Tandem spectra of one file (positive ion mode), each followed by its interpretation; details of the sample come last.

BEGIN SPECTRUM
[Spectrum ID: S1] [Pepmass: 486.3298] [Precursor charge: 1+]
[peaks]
86.097  100 [C5H12N+]; 242.150  34 [C11H20N3O3+]; 327.239  14 [C16H31N4O3+]; 245.186  12 [C12H25N2O3+]; 355.235  8 [C17H31N4O4+]; 197.128  6 [C10H17N2O2+];
199.180  5 [C11H23N2O+]; 157.134  4 [C8H17N2O+]; 171.113  3; 185.129  3; 143.118  3
END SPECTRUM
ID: Likely formula C23H43N5O6 ([M+H]+, ion C23H44N5O6+). Estimated probability 0.97. Observed at 4.7 min.

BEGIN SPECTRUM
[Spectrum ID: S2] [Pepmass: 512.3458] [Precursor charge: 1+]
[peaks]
155.081  100 [C7H11N2O2+]; 268.166  80 [C13H22N3O3+]; 512.345  65 [C25H46N5O6+ (precursor)]; 86.097  62 [C5H12N+]; 399.260  43 [C19H35N4O5+]; 353.255  38 [C18H33N4O3+];
183.149  27 [C10H19N2O+]; 381.250  27 [C19H33N4O4+]; 211.144  21 [C11H19N2O2+]; 143.118  18 [C7H15N2O+]; 240.171  15 [C12H22N3O2+]; 171.113  14 [C8H15N2O2+];
127.087  13 [C6H11N2O+]; 159.092  11 [C10H11N2+]; 229.155  9 [C11H21N2O3+]; 245.186  9 [C12H25N2O3+]; 130.065  9 [C9H8N+]; 239.117  6 [C15H15N2O+];
286.177  6 [C13H24N3O4+]; 284.139  6; 256.145  5 [C15H18N3O+]; 326.208  4 [C16H28N3O4+]; 409.244  4 [C20H33N4O5+]; 132.102  4 [C6H14NO2+];
98.060  4; 170.060  4; 199.108  3; 199.180  3
END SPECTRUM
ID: Likely formula C25H45N5O6 ([M+H]+, ion C25H46N5O6+). Estimated probability 0.99. Observed at 4.9 min.

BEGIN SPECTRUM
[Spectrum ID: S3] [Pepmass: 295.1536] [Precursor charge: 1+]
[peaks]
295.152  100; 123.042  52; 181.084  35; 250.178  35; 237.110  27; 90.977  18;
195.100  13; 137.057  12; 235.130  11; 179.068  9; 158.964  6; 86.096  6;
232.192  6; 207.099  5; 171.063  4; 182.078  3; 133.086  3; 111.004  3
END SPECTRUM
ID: Unassigned. Observed at 4.7 min.

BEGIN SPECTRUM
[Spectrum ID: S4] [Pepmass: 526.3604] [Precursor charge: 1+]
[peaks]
86.097  100 [C5H12N+]; 169.097  81 [C8H13N2O2+]; 141.102  52 [C7H13N2O+]; 282.182  49 [C14H24N3O3+]; 183.149  39 [C10H19N2O+]; 526.360  32 [C26H48N5O6+ (precursor)];
211.144  30 [C11H19N2O2+]; 395.265  28 [C20H35N4O4+]; 324.228  18 [C17H30N3O3+]; 367.271  13 [C19H35N4O3+]; 120.081  11 [C8H10N+]; 199.180  11 [C11H23N2O+];
245.185  10 [C12H25N2O3+]; 227.175  9 [C12H23N2O2+]; 264.171  7 [C14H22N3O2+]; 455.323  5 [C23H43N4O5+ (C3H5NO lost)]; 254.186  4; 203.139  3;
379.160  3; 201.123  2; 236.174  2; 209.164  2; 205.098  2
END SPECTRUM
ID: Likely formula C26H47N5O6 ([M+H]+, ion C26H48N5O6+). Class: Polypeptides. Estimated probability 0.99. Observed at 4.7 min.
Structure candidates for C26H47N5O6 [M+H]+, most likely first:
0.13 CC(C)CC(N)C(=O)N1CCCC1C(=O)NC(C)C(=O)NC(CC(C)C)C(=O)NC(CC(C)C)C(=O)O
0.87 none of these

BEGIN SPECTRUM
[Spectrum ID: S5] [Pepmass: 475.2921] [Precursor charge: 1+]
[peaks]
169.134  100 [C9H17N2O+]; 197.128  69 [C10H17N2O2+]; 362.208  54 [C19H28N3O4+]; 211.144  53 [C11H19N2O2+]; 475.292  45 [C25H39N4O5+ (precursor)]; 183.149  38 [C10H19N2O+];
86.097  26 [C5H12N+]; 265.155  17 [C14H21N2O3+]; 310.213  17 [C16H28N3O3+]; 166.086  7 [C9H12NO2+]; 98.060  6 [C5H8NO+]; 126.055  5 [C6H8NO2+];
120.081  3; 328.223  2; 215.139  2
END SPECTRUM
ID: Likely formula C25H38N4O5 ([M+H]+, ion C25H39N4O5+). Class: Polypeptides. Estimated probability 0.99. Observed at 4.6 min.
Structure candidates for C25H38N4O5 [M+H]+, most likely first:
0.09 CC(C)CC(N)C(=O)N1CCCC1C(=O)NC(C(=O)NC(Cc1ccccc1)C(=O)O)C(C)C (in silico)
0.08 CCC(C)C(N)C(=O)N1CCCC1C(=O)NC(C(=O)NC(Cc1ccccc1)C(=O)O)C(C)C (in silico)
0.83 none of these

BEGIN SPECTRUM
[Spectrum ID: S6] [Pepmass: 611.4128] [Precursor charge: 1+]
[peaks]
169.097  100 [C8H13N2O2+]; 282.181  70 [C14H24N3O3+]; 268.166  54 [C13H22N3O3+]; 197.128  51 [C10H17N2O2+]; 611.412  45 [C30H55N6O7+ (precursor)]; 353.255  35 [C18H33N4O3+];
381.250  29 [C19H33N4O4+]; 86.097  29 [C5H12N+]; 395.265  27 [C20H35N4O4+]; 169.134  23 [C9H17N2O+]; 494.334  22 [C25H44N5O5+]; 120.081  20 [C8H10N+];
141.102  19 [C7H13N2O+]; 227.176  13 [C12H23N2O2+]; 199.180  12 [C11H23N2O+]; 367.271  10 [C19H35N4O3+]; 250.154  10; 466.338  9 [C24H44N5O4+];
231.170  7 [C11H23N2O3+]; 512.344  6 [C25H46N5O6+ (C5H9NO lost)]; 155.081  5 [C7H11N2O2+]; 185.128  5 [C9H17N2O2+]; 254.187  5 [C13H24N3O2+]; 268.139  4 [C10H22NO7+];
126.055  4 [C6H8NO2+]; 98.060  4; 425.283  4; 157.134  4
END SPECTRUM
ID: Likely formula C30H54N6O7 ([M+H]+, ion C30H55N6O7+). Estimated probability 0.97. Observed at 4.9 min.

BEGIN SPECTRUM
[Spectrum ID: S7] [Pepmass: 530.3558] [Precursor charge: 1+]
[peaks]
201.123  100 [C9H17N2O3+]; 86.097  90 [C5H12N+]; 300.192  87 [C14H26N3O4+]; 173.129  74 [C8H17N2O2+]; 187.108  46 [C8H15N2O3+]; 159.113  31 [C7H15N2O2+];
185.165  24 [C10H21N2O+]; 231.171  23 [C11H23N2O3+]; 171.149  22 [C9H19N2O+]; 255.170  18 [C13H23N2O3+]; 399.263  16; 199.144  14 [C10H19N2O2+];
213.160  14 [C11H21N2O2+]; 286.140  10 [C12H20N3O5+]; 229.155  10 [C11H21N2O3+]; 143.118  8 [C7H15N2O+]; 371.264  8 [C18H35N4O4+]; 286.176  8 [C13H24N3O4+];
132.102  7 [C6H14NO2+]; 159.092  7 [C10H11N2+]; 268.166  6 [C13H22N3O3+]; 157.134  5 [C8H17N2O+]; 171.113  5 [C8H15N2O2+]; 155.082  5 [C7H11N2O2+];
110.071  4 [C5H8N3+]; 187.145  4 [C9H19N2O2+]; 185.127  4; 87.055  3
END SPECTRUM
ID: Likely formula C25H47N5O7 ([M+H]+, ion C25H48N5O7+). Estimated probability 0.99. Observed at 4.7 min.

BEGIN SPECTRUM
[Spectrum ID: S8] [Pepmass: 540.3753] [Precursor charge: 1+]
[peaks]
197.128  100 [C10H17N2O2+]; 211.144  91 [C11H19N2O2+]; 169.134  85 [C9H17N2O+]; 310.213  60 [C16H28N3O3+]; 183.149  60 [C10H19N2O+]; 229.155  51 [C11H21N2O3+];
540.376  49 [C27H50N5O6+ (precursor)]; 86.097  41 [C5H12N+]; 296.197  35 [C15H26N3O3+]; 409.281  28 [C21H37N4O4+]; 381.286  22 [C20H37N4O3+]; 427.292  20 [C21H39N4O5+];
213.160  19 [C11H21N2O2+]; 185.165  17 [C10H21N2O+]; 231.170  14 [C11H23N2O3+]; 171.150  13 [C9H19N2O+]; 199.144  12 [C10H19N2O2+]; 98.060  8 [C5H8NO+];
136.075  6 [C8H10NO+]; 292.202  6 [C16H26N3O2+]; 328.223  6 [C16H30N3O4+]; 126.055  6 [C6H8NO2+]; 120.081  5 [C8H10N+]; 342.237  4;
441.306  4 [C22H41N4O5+ (C5H9NO lost)]; 395.302  4; 423.295  4; 324.227  3
END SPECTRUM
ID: Likely formula C27H49N5O6 ([M+H]+, ion C27H50N5O6+). Class: Polypeptides. Estimated probability 1.00. Observed at 4.9 min.

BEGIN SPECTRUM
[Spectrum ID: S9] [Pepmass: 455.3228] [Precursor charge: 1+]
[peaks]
183.149  100 [C10H19N2O+]; 211.144  91 [C11H19N2O2+]; 86.097  50 [C5H12N+]; 455.323  41 [C23H43N4O5+ (precursor)]; 342.239  34 [C17H32N3O4+]; 245.186  21 [C12H25N2O3+];
324.228  20 [C17H30N3O3+]; 98.060  4 [C5H8NO+]; 199.180  4 [C11H23N2O+]; 126.055  3 [C6H8NO2+]; 229.155  3 [C11H21N2O3+]
END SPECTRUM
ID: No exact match. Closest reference: diprotin A, CCC(C)C(N)C(=O)N1CCCC1C(=O)NC(C(=O)O)C(C)CC ([M+H]+ 342.2387), shifted by +113.0841 (+C6H11NO). 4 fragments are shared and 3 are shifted. That gives C23H42N4O5 ([M+H]+). Reads as a leucine or isoleucine residue added. Treat the relationship as a lead only. Observed at 4.9 min.

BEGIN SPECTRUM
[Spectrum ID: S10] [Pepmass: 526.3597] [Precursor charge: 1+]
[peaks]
169.097  100 [C8H13N2O2+]; 86.097  81 [C5H12N+]; 282.181  70 [C14H24N3O3+]; 141.102  54 [C7H13N2O+]; 211.144  47 [C11H19N2O2+]; 183.149  40 [C10H19N2O+];
395.266  38 [C20H35N4O4+]; 526.360  35 [C26H48N5O6+ (precursor)]; 367.270  23 [C19H35N4O3+]; 199.181  20 [C11H23N2O+]; 245.186  17 [C12H25N2O3+]; 324.229  16 [C17H30N3O3+];
157.134  7 [C8H17N2O+]; 413.274  6; 209.165  6 [C12H21N2O+]; 264.142  6; 264.171  6 [C14H22N3O2+]; 455.323  6 [C23H43N4O5+ (C3H5NO lost)];
120.081  5 [C8H10N+]; 179.015  5; 140.068  5; 418.945  5; 92.875  5; 126.024  4;
106.919  4
END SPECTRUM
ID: Likely formula C26H47N5O6 ([M+H]+, ion C26H48N5O6+). Class: Polypeptides. Estimated probability 0.99. Observed at 5.0 min.
Structure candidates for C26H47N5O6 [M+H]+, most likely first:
0.13 CC(C)CC(N)C(=O)N1CCCC1C(=O)NC(C)C(=O)NC(CC(C)C)C(=O)NC(CC(C)C)C(=O)O
0.87 none of these

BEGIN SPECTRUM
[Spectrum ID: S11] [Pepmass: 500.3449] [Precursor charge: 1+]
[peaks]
86.097  100 [C5H12N+]; 185.129  54 [C9H17N2O2+]; 157.133  29 [C8H17N2O+]; 256.166  26 [C12H22N3O3+]; 298.213  17 [C15H28N3O3+]; 369.250  13 [C18H33N4O4+];
270.181  13 [C13H24N3O3+]; 341.256  11 [C17H33N4O3+]; 120.081  8 [C8H10N+]; 245.187  7 [C12H25N2O3+]; 203.140  6 [C9H19N2O3+]; 253.191  6 [C14H25N2O2+];
211.144  5 [C11H19N2O2+]; 231.171  5 [C11H23N2O3+]; 132.102  5 [C6H14NO2+]; 121.084  4; 316.223  4 [C15H30N3O4+]; 171.113  4;
225.160  4; 185.164  3; 143.081  3; 129.102  3; 157.098  3; 213.160  3;
324.228  3; 314.161  2
END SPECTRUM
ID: Likely formula C24H45N5O6 ([M+H]+, ion C24H46N5O6+). Estimated probability 0.98. Observed at 4.8 min.

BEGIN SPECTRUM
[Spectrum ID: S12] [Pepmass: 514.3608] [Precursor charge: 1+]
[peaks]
86.097  100 [C5H12N+]; 199.180  49 [C11H23N2O+]; 284.197  33 [C14H26N3O3+]; 227.176  31 [C12H23N2O2+]; 270.182  26 [C13H24N3O3+]; 171.113  21 [C8H15N2O2+];
355.270  19 [C18H35N4O3+]; 129.102  19 [C6H13N2O+]; 143.118  16 [C7H15N2O+]; 383.265  14 [C19H35N4O4+]; 136.076  13 [C8H10NO+]; 185.128  13 [C9H17N2O2+];
157.133  13 [C8H17N2O+]; 169.133  12 [C9H17N2O+]; 157.098  12 [C7H13N2O2+]; 199.144  12 [C10H19N2O2+]; 171.149  11 [C9H19N2O+]; 185.165  9 [C10H21N2O+];
211.144  8 [C11H19N2O2+]; 197.129  8 [C10H17N2O2+]; 213.160  8 [C11H21N2O2+]; 132.102  7 [C6H14NO2+]; 245.186  6 [C12H25N2O3+]; 183.149  6 [C10H19N2O+];
225.160  5 [C12H21N2O2+]; 120.081  5 [C8H10N+]; 137.079  5; 159.092  4 [C10H11N2+]
END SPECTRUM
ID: Likely formula C25H47N5O6 ([M+H]+, ion C25H48N5O6+). Estimated probability 0.99. Observed at 4.7 min.

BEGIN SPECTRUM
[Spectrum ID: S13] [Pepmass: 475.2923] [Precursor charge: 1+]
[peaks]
120.081  100 [C8H10N+]; 217.134  90 [C13H17N2O+]; 183.149  74 [C10H19N2O+]; 475.292  72 [C25H39N4O5+ (precursor)]; 211.144  71 [C11H19N2O2+]; 362.208  65 [C19H28N3O4+];
245.129  60 [C14H17N2O2+]; 265.155  51 [C14H21N2O3+]; 86.097  43 [C5H12N+]; 169.134  18 [C9H17N2O+]; 358.213  18 [C20H28N3O3+]; 197.129  12 [C10H17N2O2+];
376.223  10 [C20H30N3O4+ (C5H9NO lost)]; 328.222  9 [C16H30N3O4+]; 263.139  8 [C14H19N2O3+]; 98.060  7 [C5H8NO+]; 126.055  7 [C6H8NO2+]; 219.150  5 [C13H19N2O+];
344.197  5 [C19H26N3O3+]; 279.170  5 [C15H23N2O3+]; 310.213  5 [C16H28N3O3+]; 229.155  4; 231.170  4; 123.041  3;
137.057  2; 116.071  2; 185.164  2; 429.285  2
END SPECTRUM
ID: Likely formula C25H38N4O5 ([M+H]+, ion C25H39N4O5+). Class: Polypeptides. Estimated probability 1.00. Observed at 4.8 min.
Structure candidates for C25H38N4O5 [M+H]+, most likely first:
0.09 CC(C)CC(N)C(=O)N1CCCC1C(=O)NC(Cc1ccccc1)C(=O)NC(C(=O)O)C(C)C (in silico)
0.07 CCC(C)C(N)C(=O)N1CCCC1C(=O)NC(Cc1ccccc1)C(=O)NC(C(=O)O)C(C)C (in silico)
0.84 none of these

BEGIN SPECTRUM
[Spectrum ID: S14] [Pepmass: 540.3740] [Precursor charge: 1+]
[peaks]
211.144  100 [C11H19N2O2+]; 183.149  80 [C10H19N2O+]; 197.128  58 [C10H17N2O2+]; 86.097  51 [C5H12N+]; 540.375  47 [C27H50N5O6+ (precursor)]; 310.212  45 [C16H28N3O3+];
169.134  43 [C9H17N2O+]; 120.081  24 [C8H10N+]; 324.229  18 [C17H30N3O3+]; 427.291  17 [C21H39N4O5+]; 296.197  15 [C15H26N3O3+]; 185.165  15 [C10H21N2O+];
423.296  14 [C22H39N4O4+]; 213.159  13 [C11H21N2O2+]; 136.075  13 [C8H10NO+]; 395.301  12 [C21H39N4O3+]; 159.092  11 [C10H11N2+]; 217.155  7 [C10H21N2O3+];
328.224  7 [C16H30N3O4+]; 381.290  7 [C25H37N2O+]; 231.171  6 [C11H23N2O3+]; 98.060  6 [C5H8NO+]; 409.283  6; 171.149  6 [C9H19N2O+];
126.055  5 [C6H8NO2+]; 212.147  5; 245.188  4; 441.308  4
END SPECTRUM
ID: Likely formula C27H49N5O6 ([M+H]+, ion C27H50N5O6+). Class: Polypeptides. Estimated probability 0.99. Observed at 4.8 min.

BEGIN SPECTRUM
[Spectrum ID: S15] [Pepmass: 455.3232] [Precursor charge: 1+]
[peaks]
183.149  100 [C10H19N2O+]; 211.144  76 [C11H19N2O2+]; 86.096  49 [C5H12N+]; 342.239  40 [C17H32N3O4+]; 455.321  26 [C23H43N4O5+ (precursor)]; 245.186  19 [C12H25N2O3+];
324.229  14 [C17H30N3O3+]; 120.080  6; 227.175  3; 126.055  3 [C6H8NO2+]; 199.180  3 [C11H23N2O+]; 98.060  2 [C5H8NO+]
END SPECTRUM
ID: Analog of diprotin A (CCC(C)C(N)C(=O)N1CCCC1C(=O)NC(C(=O)O)C(C)CC); mass difference +113.0841, +C6H11NO. 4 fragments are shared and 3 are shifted. Likely C23H42N4O5, observed as [M+H]+. Reads as a leucine or isoleucine residue added. The link is tentative. Observed at 4.8 min.

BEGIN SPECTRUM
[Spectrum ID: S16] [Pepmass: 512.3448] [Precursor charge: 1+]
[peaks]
169.097  100 [C8H13N2O2+]; 282.181  52 [C14H24N3O3+]; 512.345  40 [C25H46N5O6+ (precursor)]; 141.102  31 [C7H13N2O+]; 86.097  30 [C5H12N+]; 381.249  27 [C19H33N4O4+];
353.255  20 [C18H33N4O3+]; 197.129  20 [C10H17N2O2+]; 183.149  16 [C10H19N2O+]; 268.166  16 [C13H22N3O3+]; 211.144  13 [C11H19N2O2+]; 169.133  10 [C9H17N2O+];
185.165  10 [C10H21N2O+]; 413.277  10; 157.134  9 [C8H17N2O+]; 185.129  8 [C9H17N2O2+]; 213.160  8 [C11H21N2O2+]; 286.177  5 [C13H24N3O4+];
245.186  5 [C12H25N2O3+]; 324.227  4; 231.171  4; 399.260  4; 284.196  4; 155.081  3;
229.155  2; 120.081  2; 254.185  2; 132.102  2
END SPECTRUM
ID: Likely formula C25H45N5O6 ([M+H]+, ion C25H46N5O6+). Class: Polypeptides. Estimated probability 0.97. Observed at 4.6 min.

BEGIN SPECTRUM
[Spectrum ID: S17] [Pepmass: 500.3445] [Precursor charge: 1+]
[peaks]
86.097  100 [C5H12N+]; 256.166  71 [C12H22N3O3+]; 245.186  37 [C12H25N2O3+]; 270.181  26 [C13H24N3O3+]; 157.098  25 [C7H13N2O2+]; 341.256  22 [C17H33N4O3+];
369.250  21 [C18H33N4O4+]; 211.144  21 [C11H19N2O2+]; 185.165  20 [C10H21N2O+]; 171.113  11 [C8H15N2O2+]; 213.159  11 [C11H21N2O2+]; 129.102  9 [C6H13N2O+];
225.159  9 [C12H21N2O2+]; 136.076  8 [C8H10NO+]; 143.118  7 [C7H15N2O+]; 500.344  6 [C24H46N5O6+ (precursor)]; 185.128  6 [C9H17N2O2+]; 199.180  6 [C11H23N2O+];
132.102  5 [C6H14NO2+]; 157.133  4 [C8H17N2O+]; 383.266  4 [C19H35N4O4+]; 120.080  4; 324.228  4; 171.150  3;
355.266  3; 140.069  3; 227.175  3; 121.084  2
END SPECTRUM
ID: Likely formula C24H45N5O6 ([M+H]+, ion C24H46N5O6+). Estimated probability 1.00. Observed at 4.6 min.

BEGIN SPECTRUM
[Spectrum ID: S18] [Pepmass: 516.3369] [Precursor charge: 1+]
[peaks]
86.097  100 [C5H12N+]; 159.092  73 [C10H11N2+]; 272.161  64 [C12H22N3O4+]; 201.123  63 [C9H17N2O3+]; 173.129  57 [C8H17N2O2+]; 287.140  53;
304.165  47; 157.133  21 [C8H17N2O+]; 185.165  19 [C10H21N2O+]; 185.128  17 [C9H17N2O2+]; 144.081  14 [C10H10N+]; 245.185  11;
132.081  9 [C9H10N+]; 194.820  8; 379.228  7; 213.161  7; 156.920  7; 152.852  6;
84.081  6 [C5H10N+]; 145.061  6 [C5H9N2O3+]
END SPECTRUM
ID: Likely formula C24H45N5O7 ([M+H]+, ion C24H46N5O7+). Class: Carboxylic acids and derivatives. Estimated probability 0.99. Observed at 4.9 min.

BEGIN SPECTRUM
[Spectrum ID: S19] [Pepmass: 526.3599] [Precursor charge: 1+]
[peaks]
86.097  100 [C5H12N+]; 169.097  79 [C8H13N2O2+]; 141.102  57 [C7H13N2O+]; 183.149  45 [C10H19N2O+]; 282.182  44 [C14H24N3O3+]; 211.144  34 [C11H19N2O2+];
395.265  20 [C20H35N4O4+]; 526.360  19 [C26H48N5O6+ (precursor)]; 367.271  19 [C19H35N4O3+]; 199.181  14 [C11H23N2O+]; 324.227  14 [C17H30N3O3+]; 245.187  10 [C12H25N2O3+];
227.175  9 [C12H23N2O2+]; 264.170  7 [C14H22N3O2+]; 254.187  5 [C13H24N3O2+]; 120.081  5 [C8H10N+]; 437.314  5; 455.321  3;
296.234  3; 173.093  2; 236.176  2; 241.978  2
END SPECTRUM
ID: Likely formula C26H47N5O6 ([M+H]+, ion C26H48N5O6+). Class: Polypeptides. Estimated probability 0.99. Observed at 4.6 min.
Structure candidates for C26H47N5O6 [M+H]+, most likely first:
0.13 CC(C)CC(N)C(=O)N1CCCC1C(=O)NC(C)C(=O)NC(CC(C)C)C(=O)NC(CC(C)C)C(=O)O
0.87 none of these

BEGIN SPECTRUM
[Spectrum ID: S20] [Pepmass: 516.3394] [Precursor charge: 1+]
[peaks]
86.097  100 [C5H12N+]; 201.123  99 [C9H17N2O3+]; 272.160  87 [C12H22N3O4+]; 173.128  86 [C8H17N2O2+]; 157.134  28 [C8H17N2O+]; 185.129  22 [C9H17N2O2+];
159.092  21 [C10H11N2+]; 287.139  21; 245.186  16 [C12H25N2O3+]; 304.166  11; 385.244  11 [C18H33N4O5+]; 357.250  9 [C17H33N4O4+];
227.139  8 [C11H19N2O3+]; 132.102  6 [C6H14NO2+]; 254.150  6 [C12H20N3O3+]; 144.081  5 [C10H10N+]; 143.117  5 [C7H15N2O+]; 84.081  5 [C5H10N+];
213.159  5 [C11H21N2O2+]; 185.165  4; 87.055  4; 140.068  4; 367.234  3; 354.130  3;
438.773  3; 340.225  3; 132.081  3; 187.145  2
END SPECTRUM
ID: Likely formula C24H45N5O7 ([M+H]+, ion C24H46N5O7+). Class: Carboxylic acids and derivatives. Estimated probability 0.99. Observed at 4.9 min.

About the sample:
Organism: Escherichia coli
MS platform: Q Exactive
Preparation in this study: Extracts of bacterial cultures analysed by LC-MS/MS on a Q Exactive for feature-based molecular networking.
Strain: Nissle
Study: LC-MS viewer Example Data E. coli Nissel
